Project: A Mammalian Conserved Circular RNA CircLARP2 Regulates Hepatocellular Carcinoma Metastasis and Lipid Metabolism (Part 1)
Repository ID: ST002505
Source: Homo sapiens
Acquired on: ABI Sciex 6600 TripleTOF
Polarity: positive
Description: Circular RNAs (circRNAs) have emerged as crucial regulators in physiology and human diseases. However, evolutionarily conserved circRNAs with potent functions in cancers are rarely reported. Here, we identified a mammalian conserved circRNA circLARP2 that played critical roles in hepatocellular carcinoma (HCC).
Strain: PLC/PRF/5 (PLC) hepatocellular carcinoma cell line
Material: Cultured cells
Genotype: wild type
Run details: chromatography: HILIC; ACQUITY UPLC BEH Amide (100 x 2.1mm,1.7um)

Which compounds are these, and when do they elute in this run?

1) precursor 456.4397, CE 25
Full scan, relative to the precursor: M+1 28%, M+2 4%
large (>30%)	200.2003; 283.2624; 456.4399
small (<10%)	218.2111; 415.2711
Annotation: Formula only (level 4): C28H57NO3, [M+H]+. Observed at 4.8 min.
Assigned peaks: 200.2003 = C12H26NO+; 283.2624 = C18H35O2+ loss of C10H23NO; 456.4399 = C28H58NO3+ precursor

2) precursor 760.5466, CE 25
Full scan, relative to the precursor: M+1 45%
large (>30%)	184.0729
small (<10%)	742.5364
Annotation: C41H79NO9P+; most likely C41H78NO9P as [M+H]+. No structure assigned. Likely class: Glycerophospholipids. (p = 0.99). Observed at 5.9 min.
Assigned peaks: 184.0729 = C5H15NO4P+; 742.5364 = C41H77NO8P+ loss of H2O

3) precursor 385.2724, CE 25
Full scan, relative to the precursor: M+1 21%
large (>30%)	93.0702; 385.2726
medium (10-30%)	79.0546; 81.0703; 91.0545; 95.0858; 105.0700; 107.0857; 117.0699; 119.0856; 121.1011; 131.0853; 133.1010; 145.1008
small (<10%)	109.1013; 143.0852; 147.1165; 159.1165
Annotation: Ion formula C25H37O3+; adduct and structure open. (p = 1.00). Observed at 6.2 min.
Assigned peaks: 79.0546 = C6H7+; 81.0703 = C6H9+; 91.0545 = C7H7+; 93.0702 = C7H9+; 95.0858 = C7H11+; 105.0700 = C8H9+; 107.0857 = C8H11+; 109.1013 = C8H13+; 117.0699 = C9H9+; 119.0856 = C9H11+; 121.1011 = C9H13+; 131.0853 = C10H11+; 133.1010 = C10H13+; 143.0852 = C11H11+; 145.1008 = C11H13+; 147.1165 = C11H15+; 159.1165 = C12H15+; 385.2726 = C25H37O3+ precursor

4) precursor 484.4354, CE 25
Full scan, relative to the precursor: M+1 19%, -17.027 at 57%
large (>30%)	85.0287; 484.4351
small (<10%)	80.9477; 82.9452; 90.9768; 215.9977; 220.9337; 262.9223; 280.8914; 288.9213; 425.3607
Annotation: Ion formula C29H58NO4+; adduct and structure open. Likely class: Fatty Acyls. (p = 0.99). Observed at 5.8 min.
Assigned peaks: 85.0287 = C4H5O2+; 484.4351 = C29H58NO4+ precursor

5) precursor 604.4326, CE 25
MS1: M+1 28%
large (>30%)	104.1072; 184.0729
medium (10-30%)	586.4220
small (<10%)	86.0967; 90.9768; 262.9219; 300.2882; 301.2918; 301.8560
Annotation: Lipid: LPC 24:2 (C32H62NO7P, [M+H]+). Observed at 4.3 min.
Assigned peaks: 104.1072 = C5H14NO+; 184.0729 = C5H15NO4P+; 586.4220 = C32H61NO6P+ loss of H2O

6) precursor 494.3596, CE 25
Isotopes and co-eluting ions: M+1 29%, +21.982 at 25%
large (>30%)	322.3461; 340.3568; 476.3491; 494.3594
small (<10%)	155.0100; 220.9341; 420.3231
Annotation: [M+H]+ of LPE O-20:1, C25H52NO6P. (p = 0.91). Observed at 5.0 min.
Assigned peaks: 155.0100 = C3H8O5P+; 322.3461 = C22H44N+ loss of C3H9O6P; 340.3568 = C22H46NO+ loss of C3H7O5P; 420.3231 = C22H47NO4P+ loss of C3H6O2; 476.3491 = C25H51NO5P+ loss of H2O; 494.3594 = C25H53NO6P+ precursor

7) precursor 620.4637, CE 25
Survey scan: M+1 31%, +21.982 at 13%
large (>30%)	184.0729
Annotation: [M+H]+ of PC O-25:1, C33H66NO7P. (p = 0.93). Observed at 5.7 min.
Assigned peaks: 184.0729 = C5H15NO4P+

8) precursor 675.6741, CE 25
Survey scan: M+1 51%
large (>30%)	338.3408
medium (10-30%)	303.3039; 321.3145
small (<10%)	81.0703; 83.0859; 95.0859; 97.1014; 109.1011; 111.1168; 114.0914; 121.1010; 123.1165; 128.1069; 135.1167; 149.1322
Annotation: Ion formula C44H87N2O2+; adduct and structure open. (p = 0.98). Observed at 6.2 min.
Assigned peaks: 83.0859 = C6H11+; 95.0859 = C7H11+; 97.1014 = C7H13+; 109.1011 = C8H13+; 111.1168 = C8H15+; 135.1167 = C10H15+; 149.1322 = C11H17+; 303.3039 = C22H39+; 321.3145 = C22H41O+; 338.3408 = C22H44NO+

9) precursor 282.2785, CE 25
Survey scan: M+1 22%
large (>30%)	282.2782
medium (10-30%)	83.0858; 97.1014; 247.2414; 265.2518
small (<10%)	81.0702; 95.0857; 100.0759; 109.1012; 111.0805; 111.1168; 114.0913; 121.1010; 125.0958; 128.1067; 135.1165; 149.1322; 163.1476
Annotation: Ion formula C18H36NO+; adduct and structure open. Likely class: Fatty Acyls. (p = 0.98). Observed at 5.0 min.
Assigned peaks: 81.0702 = C6H9+; 83.0858 = C6H11+ loss of C12H25NO; 95.0857 = C7H11+ loss of C11H25NO; 97.1014 = C7H13+ loss of C11H23NO; 100.0759 = C5H10NO+ loss of C13H26; 109.1012 = C8H13+ loss of C10H23NO; 111.0805 = C7H11O+ loss of C11H25N; 111.1168 = C8H15+ loss of C10H21NO; 114.0913 = C6H12NO+ loss of C12H24; 121.1010 = C9H13+ loss of C9H23NO; 125.0958 = C8H13O+ loss of C10H23N; 128.1067 = C7H14NO+ loss of C11H22; 135.1165 = C10H15+ loss of C8H21NO; 149.1322 = C11H17+ loss of C7H19NO; 247.2414 = C18H31+ loss of H2O + NH3; 265.2518 = C18H33O+ loss of NH3; 282.2782 = C18H36NO+ precursor

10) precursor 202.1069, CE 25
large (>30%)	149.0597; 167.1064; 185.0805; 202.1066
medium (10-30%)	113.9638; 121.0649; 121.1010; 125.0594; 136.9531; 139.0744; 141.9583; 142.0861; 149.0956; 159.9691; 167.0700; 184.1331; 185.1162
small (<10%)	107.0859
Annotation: Ion formula C9H16NO4+; adduct and structure open. (p = 0.99). Observed at 5.6 min.
Assigned peaks: 107.0859 = C8H11+ loss of CH5NO4; 121.0649 = C8H9O+ loss of CH7NO3; 125.0594 = C7H9O2+ loss of C2H7NO2; 139.0744 = C8H11O2+ loss of CH5NO2; 149.0597 = C9H9O2+ loss of 2 H2O + NH3; 167.0700 = C9H11O3+ loss of H2O + NH3; 185.0805 = C9H13O4+ loss of NH3; 202.1066 = C9H16NO4+ precursor

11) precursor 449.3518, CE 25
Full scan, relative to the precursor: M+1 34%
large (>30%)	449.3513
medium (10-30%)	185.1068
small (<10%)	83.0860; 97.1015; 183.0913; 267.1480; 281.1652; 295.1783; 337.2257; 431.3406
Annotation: Ion formula C30H45N2O+; adduct and structure open. Likely class: Benzene and substituted derivatives. (p = 0.99). Observed at 4.9 min.
Assigned peaks: 183.0913 = C12H11N2+; 185.1068 = C12H13N2+; 281.1652 = C18H21N2O+ loss of C12H24; 449.3513 = C30H45N2O+ precursor

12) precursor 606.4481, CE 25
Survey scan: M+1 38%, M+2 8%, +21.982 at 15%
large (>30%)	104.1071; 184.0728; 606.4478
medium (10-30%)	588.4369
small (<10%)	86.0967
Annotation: Level 3: LPC 24:1 | C32H64NO7P | [M+H]+. Double-bond position and branching are not determined. Observed at 5.9 min.
Assigned peaks: 86.0967 = C5H12N+; 104.1071 = C5H14NO+; 184.0728 = C5H15NO4P+; 606.4478 = C32H65NO7P+ precursor

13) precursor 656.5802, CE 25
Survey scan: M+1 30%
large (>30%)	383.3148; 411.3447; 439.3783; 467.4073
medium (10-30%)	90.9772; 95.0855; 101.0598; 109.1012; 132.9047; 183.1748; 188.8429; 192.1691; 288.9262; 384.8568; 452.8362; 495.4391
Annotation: Level 3: TG 36:0 | C39H74O6 | [M+NH4]+. Observed at 5.6 min.
Assigned peaks: 95.0855 = C7H11+; 101.0598 = C5H9O2+; 109.1012 = C8H13+; 183.1748 = C12H23O+; 383.3148 = C23H43O4+; 439.3783 = C27H51O4+

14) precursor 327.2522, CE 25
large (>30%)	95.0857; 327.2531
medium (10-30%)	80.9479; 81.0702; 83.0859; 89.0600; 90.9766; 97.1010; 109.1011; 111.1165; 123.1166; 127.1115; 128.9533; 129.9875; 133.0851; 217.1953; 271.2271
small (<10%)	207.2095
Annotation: Ion formula C19H35O4+; adduct and structure open. (p = 0.98). Observed at 4.9 min.
Assigned peaks: 81.0702 = C6H9+; 83.0859 = C6H11+; 95.0857 = C7H11+; 97.1010 = C7H13+; 109.1011 = C8H13+; 111.1165 = C8H15+; 123.1166 = C9H15+; 127.1115 = C8H15O+; 217.1953 = C16H25+ loss of C3H10O4; 271.2271 = C16H31O3+ loss of C3H4O; 327.2531 = C19H35O4+ precursor

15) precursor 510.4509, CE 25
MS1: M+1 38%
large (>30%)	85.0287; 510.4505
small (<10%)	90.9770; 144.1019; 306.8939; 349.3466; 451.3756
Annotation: acylcarnitine; CAR 24:1; C31H59NO4; [M+H]+. Double-bond position and branching are not determined. Observed at 5.9 min.
Assigned peaks: 85.0287 = C4H5O2+; 144.1019 = C7H14NO2+; 510.4505 = C31H60NO4+ precursor

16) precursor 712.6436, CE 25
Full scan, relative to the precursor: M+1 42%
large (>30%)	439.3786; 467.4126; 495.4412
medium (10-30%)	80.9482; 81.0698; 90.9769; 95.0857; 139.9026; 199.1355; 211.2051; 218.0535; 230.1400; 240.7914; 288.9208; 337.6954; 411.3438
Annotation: Lipid: TG 40:0 (C43H82O6, [M+NH4]+). Only the total of carbons and double bonds is known. Observed at 4.4 min.
Assigned peaks: 81.0698 = C6H9+; 95.0857 = C7H11+; 199.1355 = C14H17N+•; 211.2051 = C14H27O+; 439.3786 = C27H51O4+; 495.4412 = C31H59O4+

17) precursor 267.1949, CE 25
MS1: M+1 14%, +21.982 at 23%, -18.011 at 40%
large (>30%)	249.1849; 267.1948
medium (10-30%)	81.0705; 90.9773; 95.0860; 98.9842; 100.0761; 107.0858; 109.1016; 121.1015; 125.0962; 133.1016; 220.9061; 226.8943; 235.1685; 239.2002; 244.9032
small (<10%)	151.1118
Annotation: Ion formula C16H27O3+; adduct and structure open. (p = 0.94). Observed at 4.2 min.
Assigned peaks: 81.0705 = C6H9+ loss of C10H18O3; 95.0860 = C7H11+ loss of C9H16O3; 107.0858 = C8H11+ loss of C8H16O3; 109.1016 = C8H13+ loss of C8H14O3; 121.1015 = C9H13+ loss of C7H14O3; 125.0962 = C8H13O+ loss of C8H14O2; 133.1016 = C10H13+ loss of C6H14O3; 151.1118 = C10H15O+ loss of C6H12O2; 235.1685 = C15H23O2+ loss of CH4O; 239.2002 = C15H27O2+ loss of CO; 249.1849 = C16H25O2+ loss of H2O; 267.1948 = C16H27O3+ precursor
